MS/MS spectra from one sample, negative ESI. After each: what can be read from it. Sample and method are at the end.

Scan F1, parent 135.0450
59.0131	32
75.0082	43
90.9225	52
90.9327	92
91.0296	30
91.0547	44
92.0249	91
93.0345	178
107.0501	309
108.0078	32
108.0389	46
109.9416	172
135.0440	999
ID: Ion C8H7O2-, likely [M-H]- of C8H8O2; structure open. Class: Benzene and substituted derivatives. Estimated probability 0.99. Retention 15.3 min. Collision energy 40.
Peak assignments: 135.0440 = C8H7O2- (precursor) | 107.0501 = C7H7O- | 93.0345 = C6H5O- | 91.0547 = C7H7- | 59.0131 = C2H3O2-
Structure candidates for C8H8O2 [M-H]-, most likely first: Phenylacetic acid, O=C(O)Cc1ccccc1 (0.14) | 2-Hydroxyacetophenone, O=C(CO)c1ccccc1 (0.14) | 2'-Hydroxyacetophenone, CC(=O)c1ccccc1O (0.06) | 3-Hydroxyacetophenone, CC(=O)c1cccc(O)c1 (0.04) | Methyl benzoate, COC(=O)c1ccccc1 (0.03) | other (0.59)

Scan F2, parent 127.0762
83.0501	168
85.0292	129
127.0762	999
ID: Ion C7H11O2-, likely [M-H]- of C7H12O2; structure open. Estimated probability 0.98. Retention 17.0 min. Collision energy 40.
Peak assignments: 127.0762 = C7H11O2- (precursor) | 85.0292 = C4H5O2- | 83.0501 = C5H7O-

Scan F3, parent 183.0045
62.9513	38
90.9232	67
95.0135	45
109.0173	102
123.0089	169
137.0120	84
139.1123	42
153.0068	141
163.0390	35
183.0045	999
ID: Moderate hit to 2,4-Dinitrophenol, O=[N+]([O-])c1ccc(O)c([N+](=O)[O-])c1; C6H4N2O5 as [M-H]-. The formula is firmer than the structure. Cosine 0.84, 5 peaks. Retention 17.5 min. Collision energy 40.
Peak assignments: 183.0045 = C6H3N2O5- (precursor) | 109.0173 = C5H3NO2-• | 95.0135 = C5H3O2-

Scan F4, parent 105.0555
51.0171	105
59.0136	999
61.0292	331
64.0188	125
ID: Ion C4H9O3-, likely [M-H]- of C4H10O3; structure open. Estimated probability 0.93. Retention 17.8 min. Collision energy 40.
Peak assignments: 61.0292 = C2H5O2- | 59.0136 = C2H3O2-
Structure candidates for C4H10O3 [M-H]-, most likely first: Diethylene glycol, OCCOCCO (0.08) | 2-hydroperoxybutan-1-ol, CCC(CO)OO (0.08) | 1-Deoxy-threitol, CC(O)C(O)CO (0.06) | 3-hydroperoxybutan-2-ol, CC(O)C(C)OO (0.04) | other (0.74)

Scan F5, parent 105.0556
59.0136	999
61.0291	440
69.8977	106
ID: Ion C4H9O3-, likely [M-H]- of C4H10O3; structure open. Estimated probability 0.96. Retention 18.2 min. Collision energy 40.
Peak assignments: 61.0291 = C2H5O2- | 59.0136 = C2H3O2-
Structure candidates for C4H10O3 [M-H]-, most likely first: Diethylene glycol, OCCOCCO (0.41) | 2-hydroperoxybutan-1-ol, CCC(CO)OO (0.15) | 1-Deoxy-threitol, CC(O)C(O)CO (0.11) | other (0.33)

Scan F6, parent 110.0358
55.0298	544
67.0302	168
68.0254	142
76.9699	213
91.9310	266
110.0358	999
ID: Ion C4H4N3O-, likely [M-H]- of C4H5N3O; structure open. Estimated probability 0.94. Retention 18.8 min. Collision energy 40.
Peak assignments: 110.0358 = C4H4N3O- (precursor) | 67.0302 = C3H3N2- | 55.0298 = C2H3N2-
Structure candidates for C4H5N3O [M-H]-, most likely first: Isocytosine, Nc1nc(=O)cc[nH]1 (0.14) | other (0.86)

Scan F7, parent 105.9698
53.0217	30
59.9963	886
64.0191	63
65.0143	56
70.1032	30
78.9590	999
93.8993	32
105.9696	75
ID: Ion formula CHNO3P-; adduct and structure open. This ion alone may not settle the call. Estimated probability 0.97. Retention 19.9 min. Collision energy 40.
Peak assignments: 105.9696 = CHNO3P- (precursor) | 78.9590 = O3P-

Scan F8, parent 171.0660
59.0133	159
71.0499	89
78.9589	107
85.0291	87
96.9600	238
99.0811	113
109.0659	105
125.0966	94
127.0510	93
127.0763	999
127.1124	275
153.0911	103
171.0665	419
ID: Ion formula C8H11O4-; adduct and structure open. Estimated probability 0.96. Retention 20.2 min. Collision energy 40.
Peak assignments: 171.0665 = C8H11O4- (precursor) | 127.0763 = C7H11O2- | 109.0659 = C7H9O- | 99.0811 = C6H11O- | 85.0291 = C4H5O2- | 71.0499 = C4H7O- | 59.0133 = C2H3O2-

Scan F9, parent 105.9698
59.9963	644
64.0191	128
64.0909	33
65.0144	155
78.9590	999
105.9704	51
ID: Ion formula CHNO3P-; adduct and structure open. This ion alone may not settle the call. Estimated probability 0.97. Retention 20.7 min. Collision energy 40.
Peak assignments: 105.9704 = CHNO3P- (precursor) | 78.9590 = O3P-

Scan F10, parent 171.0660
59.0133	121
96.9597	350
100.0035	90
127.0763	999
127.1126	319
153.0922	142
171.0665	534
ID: Ion formula C8H11O4-; adduct and structure open. Estimated probability 0.96. Retention 21.1 min. Collision energy 40.
Peak assignments: 171.0665 = C8H11O4- (precursor) | 127.0763 = C7H11O2- | 59.0133 = C2H3O2-

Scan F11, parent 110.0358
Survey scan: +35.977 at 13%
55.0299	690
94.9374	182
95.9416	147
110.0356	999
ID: Ion C4H4N3O-, likely [M-H]- of C4H5N3O; structure open. Estimated probability 0.90. Retention 21.4 min. Collision energy 40.
Peak assignments: 110.0356 = C4H4N3O- (precursor) | 55.0299 = C2H3N2-

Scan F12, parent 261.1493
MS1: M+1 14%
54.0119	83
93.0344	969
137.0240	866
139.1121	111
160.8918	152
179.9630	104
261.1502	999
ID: Ion C16H21O3-, likely [M-H]- of C16H22O3; structure open. Class: Benzene and substituted derivatives. Estimated probability 0.99. Retention 22.8 min. Collision energy 40.
Peak assignments: 261.1502 = C16H21O3- (precursor) | 139.1121 = C9H15O- | 137.0240 = C7H5O3- | 93.0344 = C6H5O-
Structure candidates for C16H22O3 [M-H]-, most likely first: Homosalate, CC1CC(OC(=O)c2ccccc2O)CC(C)(C)C1 (0.53) | other (0.47)

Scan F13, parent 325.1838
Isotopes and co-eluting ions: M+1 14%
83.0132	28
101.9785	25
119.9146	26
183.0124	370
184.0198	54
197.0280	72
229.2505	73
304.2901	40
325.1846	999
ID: Ion C18H29O3S-, likely [M-H]- of C18H30O3S; structure open. Class: Benzene and substituted derivatives. Estimated probability 0.94. Retention 23.7 min. Collision energy 40.
Peak assignments: 325.1846 = C18H29O3S- (precursor) | 197.0280 = C9H9O3S- | 184.0198 = C8H8O3S-• | 183.0124 = C8H7O3S- | 83.0132 = C4H3O2-
Structure candidates for C18H30O3S [M-H]-, most likely first: 4-dodecan-6-ylbenzenesulfonic acid, CCCCCCC(CCCCC)c1ccc(S(=O)(=O)O)cc1 (0.24) | 4-dodecan-3-ylbenzenesulfonic acid, CCCCCCCCCC(CC)c1ccc(S(=O)(=O)O)cc1 (0.13) | 4-dodecan-5-ylbenzenesulfonic acid, CCCCCCCC(CCCC)c1ccc(S(=O)(=O)O)cc1 (0.11) | Dodecylbenzenesulfonic acid, CCCCCCCCCCCCc1ccc(S(=O)(=O)O)cc1 (0.05) | 4-dodecan-4-ylbenzenesulfonic acid, CCCCCCCCC(CCC)c1ccc(S(=O)(=O)O)cc1 (0.04) | other (0.43)

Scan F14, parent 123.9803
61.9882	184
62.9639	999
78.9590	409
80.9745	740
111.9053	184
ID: Ion formula CH3NO4P-; adduct and structure open. Class: Organic phosphonic acids and derivatives. Estimated probability 0.99. Retention 24.7 min. Collision energy 40.
Peak assignments: 80.9745 = H2O3P- | 78.9590 = O3P-

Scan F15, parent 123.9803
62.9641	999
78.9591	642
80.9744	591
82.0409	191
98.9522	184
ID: Ion CH3NO4P-, likely [M-H]- of CH4NO4P; structure open. Class: Organic phosphonic acids and derivatives. Estimated probability 0.96. Retention 25.8 min. Collision energy 40.
Peak assignments: 80.9744 = H2O3P- | 78.9591 = O3P-
Structure candidates for CH4NO4P [M-H]-, most likely first: carbamoylphosphonic acid, NC(=O)P(=O)(O)O (0.46) | other (0.54)

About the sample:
Acquired on: Thermo Q Exactive HF-X Orbitrap
Study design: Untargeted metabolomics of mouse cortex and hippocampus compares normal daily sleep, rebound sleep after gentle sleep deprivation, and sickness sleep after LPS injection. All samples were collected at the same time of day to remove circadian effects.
Run type: pooled QC
Method: data-dependent MS/MS, negative mode
Sample: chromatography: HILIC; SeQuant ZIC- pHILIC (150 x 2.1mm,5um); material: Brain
Study: Balancing brain metabolic states during sickness and recovery sleep
Repository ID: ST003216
